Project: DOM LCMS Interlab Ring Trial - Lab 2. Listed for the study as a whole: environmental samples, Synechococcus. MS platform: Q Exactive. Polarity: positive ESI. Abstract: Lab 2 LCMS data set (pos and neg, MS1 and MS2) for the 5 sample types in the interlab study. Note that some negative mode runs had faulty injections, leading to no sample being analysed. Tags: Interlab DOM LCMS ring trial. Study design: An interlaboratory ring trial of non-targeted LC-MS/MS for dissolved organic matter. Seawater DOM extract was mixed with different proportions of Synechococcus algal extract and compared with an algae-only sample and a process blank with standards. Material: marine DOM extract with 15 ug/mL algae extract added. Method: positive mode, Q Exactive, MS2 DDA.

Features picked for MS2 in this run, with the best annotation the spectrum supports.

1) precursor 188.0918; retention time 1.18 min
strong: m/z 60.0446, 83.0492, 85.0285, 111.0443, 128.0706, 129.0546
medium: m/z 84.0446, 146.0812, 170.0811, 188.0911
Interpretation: Composition C8H14NO4+; not identified further. Class: Organooxygen compounds. Estimated probability 1.00.
Peak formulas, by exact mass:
60.0446: C2H6NO+
83.0492: C5H7O+
84.0446: C4H6NO+
85.0285: C4H5O2+
111.0443: C6H7O2+
128.0706: C6H10NO2+
129.0546: C6H9O3+
146.0812: C6H12NO3+
170.0811: C8H12NO3+
188.0911: C8H14NO4+ (precursor)

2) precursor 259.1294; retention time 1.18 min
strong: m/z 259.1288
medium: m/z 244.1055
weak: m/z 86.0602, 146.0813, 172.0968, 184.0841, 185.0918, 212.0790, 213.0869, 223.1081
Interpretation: Ion C11H19N2O5+, likely [M+H]+ of C11H18N2O5; structure open. Estimated probability 0.98.
Chance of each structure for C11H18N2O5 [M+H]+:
aplysiapalythine C, CN=C1CC(O)(CO)CC(NCC(=O)O)=C1OC 0.29
COC1=C(NC=C(O)CO)CC(O)(CO)CC1=N (in silico) 0.06
none of these 0.65
Peak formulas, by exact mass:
86.0602: C4H8NO+
146.0813: C6H12NO3+
172.0968: C8H14NO3+
184.0841: C8H12N2O3+•
185.0918: C8H13N2O3+
212.0790: C9H12N2O4+•
213.0869: C9H13N2O4+
223.1081: C11H15N2O3+
244.1055: C10H16N2O5+•
259.1288: C11H19N2O5+ (precursor)

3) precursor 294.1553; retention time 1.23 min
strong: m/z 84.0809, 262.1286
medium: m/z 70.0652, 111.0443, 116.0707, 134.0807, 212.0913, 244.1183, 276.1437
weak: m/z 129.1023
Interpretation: Ion C12H24NO7+, likely [M+H]+ of C12H23NO7; structure open. Estimated probability 0.97.
Peak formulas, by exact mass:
70.0652: C4H8N+
84.0809: C5H10N+
111.0443: C6H7O2+
116.0707: C5H10NO2+
134.0807: C5H12NO3+
212.0913: C10H14NO4+
244.1183: C11H18NO5+
262.1286: C11H20NO6+
276.1437: C12H22NO6+

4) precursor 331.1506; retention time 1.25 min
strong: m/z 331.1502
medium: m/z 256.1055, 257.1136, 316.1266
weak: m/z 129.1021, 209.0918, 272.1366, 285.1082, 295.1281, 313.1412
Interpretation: Ion C14H23N2O7+, likely [M+H]+ of C14H22N2O7; structure open. Estimated probability 0.97.
Peak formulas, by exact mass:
129.1021: C6H13N2O+
209.0918: C10H13N2O3+
256.1055: C11H16N2O5+•
257.1136: C11H17N2O5+
285.1082: C12H17N2O6+
295.1281: C14H19N2O5+
316.1266: C13H20N2O7+•
331.1502: C14H23N2O7+ (precursor)

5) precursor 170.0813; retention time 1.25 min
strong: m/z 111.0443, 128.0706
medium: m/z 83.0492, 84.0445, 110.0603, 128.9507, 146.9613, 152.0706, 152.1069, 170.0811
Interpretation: Composition C8H12NO3+; not identified further. Possibly formed in the source. Estimated probability 1.00.
Peak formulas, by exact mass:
83.0492: C5H7O+
84.0445: C4H6NO+
110.0603: C6H8NO+
111.0443: C6H7O2+
128.0706: C6H10NO2+
152.0706: C8H10NO2+
170.0811: C8H12NO3+ (precursor)

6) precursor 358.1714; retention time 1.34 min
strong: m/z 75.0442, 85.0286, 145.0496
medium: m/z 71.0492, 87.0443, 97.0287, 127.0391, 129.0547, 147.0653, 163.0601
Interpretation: Ion C13H28NO10+, likely [M+NH4]+ of C13H24O10; structure open. Estimated probability 0.99.
Peak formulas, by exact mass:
71.0492: C4H7O+
75.0442: C3H7O2+
85.0286: C4H5O2+
87.0443: C4H7O2+
97.0287: C5H5O2+
127.0391: C6H7O3+
129.0547: C6H9O3+
145.0496: C6H9O4+
147.0653: C6H11O4+
163.0601: C6H11O5+

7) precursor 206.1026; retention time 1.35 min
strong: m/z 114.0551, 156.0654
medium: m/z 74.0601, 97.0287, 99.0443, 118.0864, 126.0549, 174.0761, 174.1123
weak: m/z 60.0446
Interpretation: Composition C8H16NO5+; not identified further. Estimated probability 1.00.
Peak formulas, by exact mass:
60.0446: C2H6NO+
74.0601: C3H8NO+
97.0287: C5H5O2+
99.0443: C5H7O2+
114.0551: C5H8NO2+
118.0864: C5H12NO2+
126.0549: C6H8NO2+
156.0654: C7H10NO3+
174.0761: C7H12NO4+

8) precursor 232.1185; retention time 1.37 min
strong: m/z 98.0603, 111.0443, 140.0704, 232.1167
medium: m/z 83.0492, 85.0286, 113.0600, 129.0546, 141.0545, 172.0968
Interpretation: Composition C10H18NO5+; not identified further. Estimated probability 1.00.
Peak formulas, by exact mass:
83.0492: C5H7O+
85.0286: C4H5O2+
98.0603: C5H8NO+
111.0443: C6H7O2+
113.0600: C6H9O2+
129.0546: C6H9O3+
140.0704: C7H10NO2+
141.0545: C7H9O3+
172.0968: C8H14NO3+
232.1167: C10H18NO5+ (precursor)

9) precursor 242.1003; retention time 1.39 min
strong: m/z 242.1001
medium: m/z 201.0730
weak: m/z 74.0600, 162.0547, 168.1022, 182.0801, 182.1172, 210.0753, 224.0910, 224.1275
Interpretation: Ion C9H17NNaO5+, likely [M+Na]+ of C9H17NO5; structure open. Class: Organooxygen compounds. Another ion of the same compound would help confirm this. Estimated probability 0.93.
Peak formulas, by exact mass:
74.0600: C3H8NO+
168.1022: C9H14NO2+
201.0730: C7H14NaO5+
242.1001: C9H17NNaO5+ (precursor)

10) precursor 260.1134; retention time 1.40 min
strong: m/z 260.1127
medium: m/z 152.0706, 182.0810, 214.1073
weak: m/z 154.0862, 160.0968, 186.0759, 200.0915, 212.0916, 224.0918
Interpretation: Ion C11H18NO6+, likely [M+H]+ of C11H17NO6; structure open. Estimated probability 0.97.
Peak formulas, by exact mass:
152.0706: C8H10NO2+
154.0862: C8H12NO2+
160.0968: C7H14NO3+
182.0810: C9H12NO3+
186.0759: C8H12NO4+
200.0915: C9H14NO4+
212.0916: C10H14NO4+
214.1073: C10H16NO4+
224.0918: C11H14NO4+
260.1127: C11H18NO6+ (precursor)

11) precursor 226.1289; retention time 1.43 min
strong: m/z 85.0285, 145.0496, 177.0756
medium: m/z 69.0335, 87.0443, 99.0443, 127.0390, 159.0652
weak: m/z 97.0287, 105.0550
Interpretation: Ion C8H20NO6+, likely [M+NH4]+ of C8H16O6; structure open. Estimated probability 0.97.
Peak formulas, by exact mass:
69.0335: C4H5O+
85.0285: C4H5O2+
87.0443: C4H7O2+
97.0287: C5H5O2+
99.0443: C5H7O2+
105.0550: C4H9O3+
127.0390: C6H7O3+
145.0496: C6H9O4+
159.0652: C7H11O4+
177.0756: C7H13O5+

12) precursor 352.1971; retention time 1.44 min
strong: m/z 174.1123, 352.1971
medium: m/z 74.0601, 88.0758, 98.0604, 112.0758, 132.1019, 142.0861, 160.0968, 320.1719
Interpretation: Ion C15H30NO8+, likely [M+H]+ of C15H29NO8; structure open. Estimated probability 0.97.
Peak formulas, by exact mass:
74.0601: C3H8NO+
88.0758: C4H10NO+
98.0604: C5H8NO+
112.0758: C6H10NO+
132.1019: C6H14NO2+
142.0861: C7H12NO2+
160.0968: C7H14NO3+
174.1123: C8H16NO3+
352.1971: C15H30NO8+ (precursor)
